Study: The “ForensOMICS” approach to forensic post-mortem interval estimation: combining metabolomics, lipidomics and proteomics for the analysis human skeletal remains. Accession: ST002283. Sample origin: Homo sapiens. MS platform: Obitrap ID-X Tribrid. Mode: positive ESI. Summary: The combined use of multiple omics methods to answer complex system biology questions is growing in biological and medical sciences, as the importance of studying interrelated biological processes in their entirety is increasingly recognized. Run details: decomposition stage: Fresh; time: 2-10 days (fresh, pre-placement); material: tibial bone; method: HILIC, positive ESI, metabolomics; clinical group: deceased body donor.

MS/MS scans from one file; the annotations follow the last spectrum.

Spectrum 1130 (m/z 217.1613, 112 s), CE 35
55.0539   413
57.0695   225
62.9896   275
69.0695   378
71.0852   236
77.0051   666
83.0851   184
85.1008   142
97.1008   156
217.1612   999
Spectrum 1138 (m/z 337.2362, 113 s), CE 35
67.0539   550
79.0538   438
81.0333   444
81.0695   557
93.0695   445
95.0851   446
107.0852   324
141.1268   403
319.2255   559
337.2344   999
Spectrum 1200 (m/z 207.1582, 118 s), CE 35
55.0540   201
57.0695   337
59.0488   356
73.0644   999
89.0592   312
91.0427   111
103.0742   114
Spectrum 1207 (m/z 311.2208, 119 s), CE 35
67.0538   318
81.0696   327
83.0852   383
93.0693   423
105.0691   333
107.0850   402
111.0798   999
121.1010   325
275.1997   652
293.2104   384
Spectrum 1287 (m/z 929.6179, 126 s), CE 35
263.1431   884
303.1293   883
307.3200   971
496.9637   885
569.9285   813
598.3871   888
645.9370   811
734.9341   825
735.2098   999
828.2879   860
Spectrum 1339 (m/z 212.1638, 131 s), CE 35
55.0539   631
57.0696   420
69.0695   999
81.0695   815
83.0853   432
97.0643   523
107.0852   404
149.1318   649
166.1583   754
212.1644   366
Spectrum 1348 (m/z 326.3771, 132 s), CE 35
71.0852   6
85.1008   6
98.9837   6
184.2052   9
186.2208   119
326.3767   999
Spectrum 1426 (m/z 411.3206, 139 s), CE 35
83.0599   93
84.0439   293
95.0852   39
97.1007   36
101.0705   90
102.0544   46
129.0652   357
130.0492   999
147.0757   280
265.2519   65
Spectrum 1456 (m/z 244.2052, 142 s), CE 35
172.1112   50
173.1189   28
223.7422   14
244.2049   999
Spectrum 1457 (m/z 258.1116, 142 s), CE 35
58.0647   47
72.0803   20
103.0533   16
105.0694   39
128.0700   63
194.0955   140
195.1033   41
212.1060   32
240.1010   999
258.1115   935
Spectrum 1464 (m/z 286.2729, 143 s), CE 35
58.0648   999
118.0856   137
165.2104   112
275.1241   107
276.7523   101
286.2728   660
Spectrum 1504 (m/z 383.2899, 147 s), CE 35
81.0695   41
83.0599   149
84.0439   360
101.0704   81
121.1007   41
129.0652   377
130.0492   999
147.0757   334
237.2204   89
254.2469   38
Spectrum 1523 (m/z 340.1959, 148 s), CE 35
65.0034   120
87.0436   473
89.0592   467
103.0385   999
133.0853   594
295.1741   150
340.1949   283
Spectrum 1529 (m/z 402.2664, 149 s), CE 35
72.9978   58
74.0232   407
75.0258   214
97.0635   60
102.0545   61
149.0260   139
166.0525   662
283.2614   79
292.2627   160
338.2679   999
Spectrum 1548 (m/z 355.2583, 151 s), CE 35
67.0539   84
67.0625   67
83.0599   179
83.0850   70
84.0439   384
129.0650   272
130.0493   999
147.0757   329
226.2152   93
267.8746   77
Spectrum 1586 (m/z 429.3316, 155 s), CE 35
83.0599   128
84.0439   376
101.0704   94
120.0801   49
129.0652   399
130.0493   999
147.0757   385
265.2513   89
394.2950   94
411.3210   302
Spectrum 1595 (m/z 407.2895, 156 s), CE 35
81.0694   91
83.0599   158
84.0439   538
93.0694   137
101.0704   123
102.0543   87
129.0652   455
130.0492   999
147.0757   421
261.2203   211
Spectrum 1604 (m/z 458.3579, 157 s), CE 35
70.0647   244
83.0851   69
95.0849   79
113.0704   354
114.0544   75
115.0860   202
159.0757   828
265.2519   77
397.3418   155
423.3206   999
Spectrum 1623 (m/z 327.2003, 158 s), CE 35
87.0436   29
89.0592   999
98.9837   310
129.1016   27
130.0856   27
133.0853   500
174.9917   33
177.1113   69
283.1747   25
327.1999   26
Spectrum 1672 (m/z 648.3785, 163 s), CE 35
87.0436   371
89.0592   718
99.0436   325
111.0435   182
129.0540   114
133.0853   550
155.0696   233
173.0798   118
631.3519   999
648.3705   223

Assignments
1130 (217.1613): C12H25OS+; most likely C12H24OS as [M+H]+. No structure assigned.
Ranked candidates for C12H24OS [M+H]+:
  10% CCCCCCCCCCCC=S=O (in silico)
  90% not listed
1138 (337.2362): The ion is C20H33O4+. Estimated probability 1.00.
1200 (207.1582): Fragments: 73.0644 C4H9O+, 59.0488 C3H7O+, 57.0695 C4H9+. C10H23O4+; most likely C10H22O4 as [M+H]+. No structure assigned. Estimated probability 0.97.
Ranked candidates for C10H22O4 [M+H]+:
  23% COCC(C)OCC(C)OCC(C)O
  5% 3-[3-(3-methoxypropoxy)propoxy]propan-1-ol, COCCCOCCCOCCCO
  3% 1-[1-(2-methoxypropoxy)propan-2-yloxy]propan-2-ol, COC(C)COCC(C)OCC(C)O
  69% not listed
1207 (311.2208): Level 3: related to FA 18:2;O, with +O -H2 (+13.9793 Da). So [M+H]+ of C18H30O4. The scaffold is a hypothesis.
1287 (929.6179): Not annotated.
1339 (212.1638): Fragments: 81.0695 C6H9+, 69.0695 C5H9+. The ion is C12H22NO2+. Estimated probability 1.00.
1348 (326.3771): The ion is C22H48N+.
1426 (411.3206): Peaks explained: 147.0757 C5H11N2O3+, 130.0492 C5H8NO3+, 129.0652 C5H9N2O2+, 101.0705 C4H9N2O+, 84.0439 C4H6NO+, 83.0599 C4H7N2+. C23H43N2O4+; most likely C23H42N2O4 as [M+H]+. No structure assigned. Estimated probability 0.98.
1456 (244.2052): The ion is C17H26N+.
1457 (258.1116): Fragments: 240.1010 C15H14NO2+, 194.0955 C14H12N+, 128.0700 C6H10NO2+, 58.0647 C3H8N+. C15H16NO3+; most likely C15H15NO3 as [M+H]+. No structure assigned. Estimated probability 0.89.
Ranked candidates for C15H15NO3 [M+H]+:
  13% 2-[4-[hydroxy(pyridin-2-yl)methyl]phenyl]propanoic acid, CC(C(=O)O)c1ccc(C(O)c2ccccn2)cc1
  7% 3-Hydroxymethylmefenamic acid, Cc1c(CO)cccc1Nc1ccccc1C(=O)O
  80% not listed
1464 (286.2729): The ion is C17H36NO2+. Estimated probability 0.99.
Ranked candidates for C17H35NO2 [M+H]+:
  14% 3-aminopropyl tetradecanoate, CCCCCCCCCCCCCC(=O)OCCCN
  86% not listed
1504 (383.2899): Fragment formulas: 130.0492 C5H8NO3+, 129.0652 C5H9N2O2+, 84.0439 C4H6NO+. [M+H]+ of FA 16:1 amide of glutamine, C21H38N2O4; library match, given at the level the spectrum supports.
1523 (340.1959): The ion is C14H30NO8+. Estimated probability 0.99.
Ranked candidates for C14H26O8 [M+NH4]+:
  13% 1,4,7,10,13,16,19-heptaoxacyclohenicosan-2-one, O=C1COCCOCCOCCOCCOCCOCCO1
  5% C=COCCOCCOCCOCCOCCOCC(=O)O
  3% CC(C)(C)OC(=O)COCCOCCOCCOCC(=O)O
  79% not listed
1529 (402.2664): C21H40NO4S+; most likely C21H39NO4S as [M+H]+. No structure assigned.
1548 (355.2583): C19H35N2O4+; most likely C19H34N2O4 as [M+H]+. No structure assigned.
1586 (429.3316): C23H45N2O5+; most likely C23H44N2O5 as [M+H]+. No structure assigned. Estimated probability 0.98.
1595 (407.2895): FA 18:3 amide of glutamine, C23H38N2O4, [M+H]+ (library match).
1604 (458.3579): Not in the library, but it fragments like 3-hydroxyhexadecanoyl citrulline (CCCCCCCCCCCCCC(O)CC(=O)NC(CCCNC(N)=O)C(=O)O) offset by +28.0313 = +C2H4. Ion C24H48N3O5+, neutral C24H47N3O5. Suggests C2H4 more (chain two carbons longer, or two methyls). The scaffold is a hypothesis.
1623 (327.2003): Main product ions: 177.1113 C8H17O4+, 133.0853 C6H13O3+, 89.0592 C4H9O2+. [M+H]+ of C14H30O8: heptaethylene glycol, OCCOCCOCCOCCOCCOCCOCCO. Estimated probability 0.94.
Ranked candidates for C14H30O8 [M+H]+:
  94% heptaethylene glycol, OCCOCCOCCOCCOCCOCCOCCO
  6% not listed
1672 (648.3785): Main product ions: 631.3519 C28H55O15+, 155.0696 C8H11O3+, 133.0853 C6H13O3+, 99.0436 C5H7O2+, 89.0592 C4H9O2+, 87.0436 C4H7O2+. C28H58NO15+; most likely C28H54O15 as [M+NH4]+. No structure assigned. Estimated probability 0.92.
Ranked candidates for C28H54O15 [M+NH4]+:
  14% OCCOCCOCCOCCOCCOCCOC1COC2C(OCCOCCOCCOCCOCCO)COC12 (in silico)
  86% not listed
